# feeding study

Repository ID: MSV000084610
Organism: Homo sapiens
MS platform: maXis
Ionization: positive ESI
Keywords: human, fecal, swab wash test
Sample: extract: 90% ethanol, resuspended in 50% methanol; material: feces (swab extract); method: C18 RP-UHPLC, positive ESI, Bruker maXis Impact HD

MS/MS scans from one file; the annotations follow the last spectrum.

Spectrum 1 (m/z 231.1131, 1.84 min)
# BIG PEAKS, over 50%
158.0964 [C11H12N+ loss of C2H3NO2]
# MID-SIZE PEAKS, 10 to 50%
130.0662 [C9H8N+ indolylmethyl (quinolinium)] 143.0735 [C10H9N+•] 144.0799 146.0598 [C9H8NO+ loss of C4H7NO] 154.0653 [C11H8N+ loss of C2H7NO2] 156.0806 [C11H10N+ loss of C2H5NO2] 157.0877 [C11H11N+•] 168.0808 [C12H10N+ loss of CH5NO2]
# SMALL PEAKS, up to 10%
117.0558 118.0649 [C8H8N+ loss of C5H7NO2] 129.0701 131.0821 142.0677 153.0603 159.0998 167.0730 169.0845 170.0954 [C12H12N+ loss of CH3NO2] 188.0692 [C11H10NO2+ loss of C2H5N] 214.0857 [C13H12NO2+ loss of NH3]
Spectrum 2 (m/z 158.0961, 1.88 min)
# BIG PEAKS, over 50%
143.0727 [C10H9N+•]
# MID-SIZE PEAKS, 10 to 50%
115.0552 [C9H7+ loss of C2H5N] 117.0566 [C8H7N+•]
# SMALL PEAKS, up to 10%
90.0480 107.0464 130.0658 [C9H8N+ loss of C2H4] 142.0669 144.0759 156.0812 158.0965 [C11H12N+ (precursor)]
Spectrum 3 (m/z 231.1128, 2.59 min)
# BIG PEAKS, over 50%
158.0953 [C11H12N+ loss of C2H3NO2]
# MID-SIZE PEAKS, 10 to 50%
130.0668 143.0730 [C10H9N+•] 144.0798 [C10H10N+ loss of C3H5NO2] 146.0599 [C9H8NO+ loss of C4H7NO] 154.0660 [C11H8N+ loss of C2H7NO2] 156.0834 168.0814 [C12H10N+ loss of CH5NO2]
# SMALL PEAKS, up to 10%
93.0694 107.0100 107.0896 115.0764 117.0587 118.0651 [C8H8N+ loss of C5H7NO2] 123.0427 125.0694 157.0897 167.0721 169.0841 176.9782 190.0920 214.0909
Spectrum 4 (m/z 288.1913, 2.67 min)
# BIG PEAKS, over 50%
86.0967 [C5H12N+] 129.1020 [C6H13N2O+ loss of C7H13NO3]
# MID-SIZE PEAKS, 10 to 50%
72.0819 [C4H10N+] 130.1066 143.1185 [C7H15N2O+ loss of C6H11NO3]
# SMALL PEAKS, up to 10%
70.0644 97.0659 116.0693 [C5H10NO2+ loss of C8H16N2O2] 118.0862 [C5H12NO2+ loss of C8H14N2O2] 122.0693 123.0806 132.1014 [C6H14NO2+ loss of C7H12N2O2] 137.0960 [C9H13O+ loss of C4H13N3O3] 149.0115 157.0970 [C7H13N2O2+ loss of C6H13NO2] 158.0959 [C11H12N+ loss of C2H14N2O4] 163.1158 168.0791 170.0915 187.1122 210.0968 226.0856 243.1360
Spectrum 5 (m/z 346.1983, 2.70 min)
# BIG PEAKS, over 50%
187.1075 [C8H15N2O3+ loss of C7H13NO3]
# MID-SIZE PEAKS, 10 to 50%
86.0967 [C5H12N+] 127.0863 [C6H11N2O+] 141.1026 [C7H13N2O+] 142.0853 [C7H12NO2+] 155.1171 [C8H15N2O+ loss of C7H13NO5] 169.0974 [C8H13N2O2+ loss of C7H15NO4] 183.1131 [C9H15N2O2+ loss of C6H13NO4] 200.1392 [C9H18N3O2+ loss of C6H10O4]
# SMALL PEAKS, up to 10%
72.0817 [C4H10N+] 88.0395 [C3H6NO2+] 116.0710 118.0884 123.0798 124.0748 [C7H10NO+] 128.0721 132.1008 [C6H14NO2+] 136.0767 [C8H10NO+] 138.0899 143.0888 152.0721 153.0722 156.0999 170.0803 [C8H12NO3+ loss of C7H16N2O3] 186.1240 [C8H16N3O2+ loss of C7H12O4] 188.1106 201.1237 [C9H17N2O3+ loss of C6H11NO3] 241.1371
Spectrum 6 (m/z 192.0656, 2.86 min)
# BIG PEAKS, over 50%
128.0494 [C9H6N+ loss of CH2O2 + H2O] 146.0600 [C9H8NO+ loss of CH2O2]
# MID-SIZE PEAKS, 10 to 50%
132.0445 [C8H6NO+ loss of C2H4O2] 147.0634
# SMALL PEAKS, up to 10%
91.0550 [C7H7+ loss of C3H3NO3] 104.0507 107.0487 118.0655 [C8H8N+ loss of C2H2O3] 129.0497 133.0459 135.0430 147.0920
Spectrum 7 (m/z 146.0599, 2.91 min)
# BIG PEAKS, over 50%
128.0496 [C9H6N+ loss of H2O]
# MID-SIZE PEAKS, 10 to 50%
91.0547 [C7H7+ loss of C2HNO] 129.0502 146.0605 [C9H8NO+ (precursor)]
# SMALL PEAKS, up to 10%
62.9851 75.0224 101.0389 [C8H5+ loss of CH3NO] 107.0496 117.0565 118.0633 119.0491 127.0413 130.0404
Spectrum 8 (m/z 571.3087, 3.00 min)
# BIG PEAKS, over 50%
230.1136 [C9H16N3O4+]
# MID-SIZE PEAKS, 10 to 50%
213.0867 215.1391 [C10H19N2O3+] 231.1135 [C13H15N2O2+] 243.1332
# SMALL PEAKS, up to 10%
70.0647 101.0740 116.0724 129.1034 133.0602 [C4H9N2O3+] 171.1140 197.1282 [C10H17N2O2+] 213.1214 216.1441 225.1179 226.1306 227.1027 229.1188 244.1420 251.1271 267.1212 283.1447 293.1401 295.1156 295.1512 324.1951 329.1851 [C19H25N2O3+]
Spectrum 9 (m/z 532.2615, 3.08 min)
# BIG PEAKS, over 50%
284.0880 [C11H14N3O6+] 302.0980 [C11H16N3O7+]
# MID-SIZE PEAKS, 10 to 50%
72.0808 [C4H10N+] 86.0972 [C5H12N+] 88.0397 [C3H6NO2+] 132.1031 147.0794 [C10H11O+] 161.0952 [C11H13O+] 162.0995 169.0619 [C7H9N2O3+] 179.1077 [C11H15O2+] 187.1084 [C8H15N2O3+] 189.0911 [C12H13O2+] 190.0945 207.1014 [C12H15O3+] 215.1037 [C9H15N2O4+] 225.1135 226.1181 [C10H16N3O3+] 229.1540 [C11H21N2O3+] 231.1704 [C11H23N2O3+] 238.0855 [C15H12NO2+] 256.0932 [C10H14N3O5+] 269.1759 285.0918 303.1007 337.1473 355.1597 373.1713 [C15H25N4O7+ loss of C7H13NO3]
Spectrum 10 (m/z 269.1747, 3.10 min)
# BIG PEAKS, over 50%
105.0696 [C8H9+ loss of C7H16O4] 107.0855 [C8H11+ loss of C7H14O4] 133.1010 [C10H13+ loss of C5H12O4] 173.1320 [C13H17+ loss of C2H8O4] 179.1061 [C11H15O2+ loss of C4H10O2]
# MID-SIZE PEAKS, 10 to 50%
81.0699 [C6H9+ loss of C9H16O4] 91.0542 [C7H7+ loss of C8H18O4] 93.0701 [C7H9+ loss of C8H16O4] 95.0856 [C7H11+ loss of C8H14O4] 109.1014 [C8H13+ loss of C7H12O4] 119.0858 [C9H11+ loss of C6H14O4] 121.1010 [C9H13+ loss of C6H12O4] 123.0805 131.0853 [C10H11+ loss of C5H14O4] 135.0800 [C9H11O+ loss of C6H14O3] 145.1013 [C11H13+ loss of C4H12O4] 147.1167 [C11H15+ loss of C4H10O4] 149.0963 [C10H13O+ loss of C5H12O3] 149.1319 [C11H17+ loss of C4H8O4] 159.1168 [C12H15+ loss of C3H10O4] 161.1324 [C12H17+ loss of C3H8O4] 163.1114 [C11H15O+ loss of C4H10O3] 163.1483 [C12H19+ loss of C3H6O4] 175.1110 [C12H15O+ loss of C3H10O3] 187.1482 [C14H19+ loss of CH6O4] 191.1427 [C13H19O+ loss of C2H6O3] 193.1215 [C12H17O2+ loss of C3H8O2] 233.1523 [C15H21O2+ loss of 2 H2O]
Spectrum 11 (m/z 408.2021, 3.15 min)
# BIG PEAKS, over 50%
163.0750 [C10H11O2+]
# MID-SIZE PEAKS, 10 to 50%
86.0971 107.0487 [C7H7O+] 110.0709 119.0494 [C8H7O+] 120.0807 123.0448 129.1023 135.0811 [C9H11O+] 136.0753 137.0586 [C8H9O2+] 147.0439 [C9H7O2+] 156.0766 159.0767 161.0606 [C10H9O2+] 164.0788 165.0542 [C9H9O3+] 181.0860 [C10H13O3+] 189.0916 [C12H13O2+] 207.1014 [C12H15O3+] 235.1185 [C10H19O6+ loss of C11H11NO] 253.1296 [C10H21O7+ loss of C11H9N] 271.0997 273.1109 [C16H17O4+ loss of C5H13NO3] 283.0970 299.1268 [C18H19O4+ loss of C3H11NO3]
# SMALL PEAKS, up to 10%
161.0966 [C11H13O+] 190.0932
Spectrum 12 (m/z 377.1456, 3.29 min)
# BIG PEAKS, over 50%
243.0874
# MID-SIZE PEAKS, 10 to 50%
172.0872 [C10H10N3+] 244.0899 377.1451 [C17H21N4O6+ (precursor)]
# SMALL PEAKS, up to 10%
120.0811 129.1019 173.0884 198.0650 [C11H8N3O+ loss of C6H13NO5] 200.0806 [C11H10N3O+ loss of C6H11NO5] 200.1289 216.0767 359.1352 [C17H19N4O5+ loss of H2O]
Spectrum 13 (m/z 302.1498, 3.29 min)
# BIG PEAKS, over 50%
159.0919 [C10H11N2+ loss of C6H9NO3]
# MID-SIZE PEAKS, 10 to 50%
130.0650 132.0807 [C9H10N+ loss of C7H10N2O3] 160.0945 170.0596 [C11H8NO+ loss of C5H12N2O2]
# SMALL PEAKS, up to 10%
70.0657 84.0817 114.0552 115.0557 116.0707 117.0577 118.0627 120.0809 125.0716 129.1014 142.0646 144.0808 [C10H10N+ loss of C6H10N2O3] 171.0753 172.0752 285.1237 [C16H17N2O3+ loss of NH3]
Spectrum 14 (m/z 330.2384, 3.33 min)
# BIG PEAKS, over 50%
86.0967 [C5H12N+] 171.1491 [C9H19N2O+ loss of C7H13NO3] 173.1285 [C8H17N2O2+ loss of C8H15NO2]
# MID-SIZE PEAKS, 10 to 50%
72.0819 [C4H10N+] 128.1056 141.1031 [C7H13N2O+ loss of C9H19NO3] 201.1230 [C9H17N2O3+ loss of C7H15NO] 231.1693 [C11H23N2O3+ loss of C5H9NO]
# SMALL PEAKS, up to 10%
110.0717 [C5H8N3+] 120.0795 [C8H10N+] 123.0801 129.1011 [C6H13N2O+] 130.0886 132.1016 136.0643 147.1122 151.0755 156.0761 156.1029 [C8H14NO2+ loss of C8H18N2O2] 171.1127 172.1509 183.0813 183.1143 185.1657 [C10H21N2O+ loss of C6H11NO3] 199.1456 223.1468 237.0764 292.1589
Spectrum 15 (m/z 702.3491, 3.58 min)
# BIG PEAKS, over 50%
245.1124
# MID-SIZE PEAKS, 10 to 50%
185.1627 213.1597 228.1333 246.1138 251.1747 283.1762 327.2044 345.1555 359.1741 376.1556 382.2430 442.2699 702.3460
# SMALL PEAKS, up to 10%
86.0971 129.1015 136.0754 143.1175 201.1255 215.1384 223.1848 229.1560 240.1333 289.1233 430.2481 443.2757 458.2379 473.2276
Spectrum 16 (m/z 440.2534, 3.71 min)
# BIG PEAKS, over 50%
147.0435 [C9H7O2+] 206.1171 [C12H16NO2+]
# MID-SIZE PEAKS, 10 to 50%
84.0807 [C5H10N+] 86.0973 [C5H12N+] 119.0482 [C8H7O+] 120.0807 [C8H10N+] 207.1188 215.1365 223.1442 [C12H19N2O2+] 277.1923 [C16H25N2O2+ loss of C9H9NO2] 294.2165 [C16H28N3O2+ loss of C9H6O2] 440.2480
# SMALL PEAKS, up to 10%
70.0643 [C4H8N+] 72.0831 107.0472 110.0699 129.1017 [C6H13N2O+] 148.0465 149.0570 187.1457 204.1047 218.1152 251.0887 276.2078 [C16H26N3O+ loss of C9H8O3] 295.2213 423.2157 425.2414 437.2403
Spectrum 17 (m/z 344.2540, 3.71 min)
# BIG PEAKS, over 50%
86.0966 [C5H12N+]
# MID-SIZE PEAKS, 10 to 50%
72.0811 [C4H10N+] 120.0815 [C8H10N+] 129.1019 [C6H13N2O+] 185.1642 [C10H21N2O+ loss of C7H13NO3] 199.1824 213.1645 [C16H21+ loss of CH13N3O4] 245.1855 [C12H25N2O3+ loss of C5H9NO]
# SMALL PEAKS, up to 10%
84.0798 [C5H10N+] 87.1023 105.0699 [C8H9+] 116.0711 130.0637 132.0817 [C9H10N+] 137.0963 [C9H13O+] 147.0582 159.0907 [C10H11N2+ loss of C7H23NO4] 173.1271 [C8H17N2O2+ loss of C9H17NO2] 180.0999 183.1486 [C10H19N2O+ loss of C7H15NO3] 200.0707 202.1052 211.0532 225.1101 238.1191 280.1490 284.1253 342.1893
Spectrum 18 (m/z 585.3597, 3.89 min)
# BIG PEAKS, over 50%
171.1121 [C8H15N2O2+] 203.1025 284.1955 [C14H26N3O3+]
# MID-SIZE PEAKS, 10 to 50%
86.0968 [C5H12N+] 143.1167 185.1660 [C10H21N2O+] 213.1609 [C11H21N2O2+] 239.1755 [C13H23N2O2+] 267.1554 285.1993 383.2626
# SMALL PEAKS, up to 10%
70.0649 [C4H8N+] 120.0809 [C8H10N+] 159.0889 172.1175 187.1072 [C8H15N2O3+] 201.1220 204.1046 209.0777 215.1382 229.1553 [C11H21N2O3+] 240.1312 244.0923 [C9H14N3O5+] 281.1358 329.1530 341.1553 [C13H21N6O5+] 355.2668 [C13H35N6O5+] 357.1777 [C15H25N4O6+]
Spectrum 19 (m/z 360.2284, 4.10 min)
# BIG PEAKS, over 50%
206.1170 [C12H16NO2+ loss of C8H14N2O]
# MID-SIZE PEAKS, 10 to 50%
166.0856 [C9H12NO2+ loss of C11H18N2O] 187.1444 [C9H19N2O2+ loss of C11H11NO] 207.1193 218.1184 [C13H16NO2+ loss of C7H14N2O] 235.1428 [C13H19N2O2+ loss of C7H11NO]
# SMALL PEAKS, up to 10%
86.0965 [C5H12N+] 107.0859 123.0424 146.0952 [C10H12N+] 149.0351 160.1117 173.1292 175.1232 180.1006 [C10H14NO2+ loss of C10H16N2O] 192.1006 [C11H14NO2+ loss of C9H16N2O] 201.1214 205.0478 217.1327 [C13H17N2O+ loss of C7H13NO2] 219.1201 236.1452 268.1061 296.1017
Spectrum 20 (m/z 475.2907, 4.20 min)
# BIG PEAKS, over 50%
229.1541 [C11H21N2O3+]
# MID-SIZE PEAKS, 10 to 50%
120.0807 [C8H10N+] 219.1478 [C13H19N2O+] 230.1570
# SMALL PEAKS, up to 10%
70.0648 [C4H8N+] 72.0821 121.0839 123.0410 183.1466 201.1225 209.0761 217.1323 220.1543 233.0767 247.1424 267.1187 269.1317 376.2220

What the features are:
1 (231.1131): Putatively Tetrahydroharman-3-carboxylic acid (C13H14N2O2, [M+H]+): CC1NC(C(=O)O)Cc2c1[nH]c1ccccc21
2 (158.0961): Ion formula C11H12N+; adduct and structure open. May be an in-source fragment.
3 (231.1128): Neutral formula C13H14N2O2 ([M+H]+); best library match Tetrahydroharman-3-carboxylic acid, SMILES CC1NC(C(=O)O)Cc2c1[nH]c1ccccc21.
4 (288.1913): Ion C13H26N3O4+, likely [M+H]+ of C13H25N3O4; structure open. Likely class: Carboxylic acids and derivatives.
Ranked candidates for C13H25N3O4 [M+H]+: Gly-Val-Leu, CC(C)CC(NC(=O)C(NC(=O)CN)C(C)C)C(=O)O (16%); Gly-Val-Ile, CCC(C)C(NC(=O)C(NC(=O)CN)C(C)C)C(=O)O (7%); none of these (77%)
5 (346.1983): Ion C15H28N3O6+, likely [M+H]+ of C15H27N3O6; structure open.
6 (192.0656): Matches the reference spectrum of (2-oxo-2,3-dihydro-1H-indol-3-yl)acetic acid. Formula C10H9NO3, ion [M+H]+, structure OC(=O)CC1C(O)=Nc2ccccc21. The spectrum does not separate it from 2-oxo-1,2,3,4-tetrahydroquinoline-4-carboxylic acid (O=C1CC(C(=O)O)c2ccccc2N1).
7 (146.0599): Ion formula C9H8NO+; adduct and structure open. Likely class: Isoquinolines and derivatives. May be an in-source fragment. Confidence 1.00.
8 (571.3087): Ion C25H43N6O9+, likely [M+H]+ of C25H42N6O9; structure open. Likely class: Polypeptides.
Ranked candidates for C25H42N6O9 [M+H]+: CCC(C)C(NC(=O)C(N)CCC(=O)O)C(=O)NC(C(=O)N1CCCC1C(=O)NC(CC(N)=O)C(=O)O)C(C)C (49%); none of these (51%)
9 (532.2615): Ion C22H38N5O10+, likely [M+H]+ of C22H37N5O10; structure open. Confidence 0.94.
10 (269.1747): Ion formula C15H25O4+; adduct and structure open. Likely class: Prenol lipids.
11 (408.2021): Ion formula C21H30NO7+; adduct and structure open.
12 (377.1456): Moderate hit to Riboflavin, Cc1cc2nc3c(=O)[nH]c(=O)nc-3n(CC(O)C(O)C(O)CO)c2cc1C; C17H20N4O6 as [M+H]+. The formula is firmer than the structure.
13 (302.1498): Formula C16H19N3O3, ion [M+H]+. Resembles trp-pro (NC(Cc1c[nH]c2ccccc12)C(=O)N1CCCC1C(=O)O) but not peak for peak; possibly an isomer. Compound class: Carboxylic acids and derivatives.
14 (330.2384): Ion C16H32N3O4+, likely [M+H]+ of C16H31N3O4; structure open. Confidence 0.95.
Ranked candidates for C16H31N3O4 [M+H]+: Val-Val-Ile, CCC(C)C(NC(=O)C(NC(=O)C(N)C(C)C)C(C)C)C(=O)O (30%); Val-Val-Leu, CC(C)CC(NC(=O)C(NC(=O)C(N)C(C)C)C(C)C)C(=O)O (9%); none of these (61%)
15 (702.3491): Unknown.
16 (440.2534): Ion C25H34N3O4+, likely [M+H]+ of C25H33N3O4; structure open. Likely class: Cinnamic acids and derivatives. Confidence 0.92.
Ranked candidates for C25H33N3O4 [M+H]+: NCCCCN(CCCNC(=O)CCc1ccc(O)cc1)C(=O)C=Cc1ccc(O)cc1 (in silico) (13%); O=C(C=Cc1ccc(O)cc1)NCCCCNCCCNC(=O)CCc1ccc(O)cc1 (in silico) (9%); none of these (78%)
17 (344.2540): Ion C17H34N3O4+, likely [M+H]+ of C17H33N3O4; structure open. Confidence 0.94.
18 (585.3597): Ion C27H49N6O8+, likely [M+H]+ of C27H48N6O8; structure open. Confidence 0.97.
19 (360.2284): Best ion formula, uncertain: C20H30N3O3+.
20 (475.2907): Ion C25H39N4O5+, likely [M+H]+ of C25H38N4O5; structure open. Confidence 0.96.
Ranked candidates for C25H38N4O5 [M+H]+: CCC(C)C(NC(=O)C1CCCN1C(=O)C(Cc1ccccc1)NC(=O)C(N)C(C)C)C(=O)O (in silico) (12%); CC(C)CC(NC(=O)C1CCCN1C(=O)C(Cc1ccccc1)NC(=O)C(N)C(C)C)C(=O)O (in silico) (5%); none of these (83%)
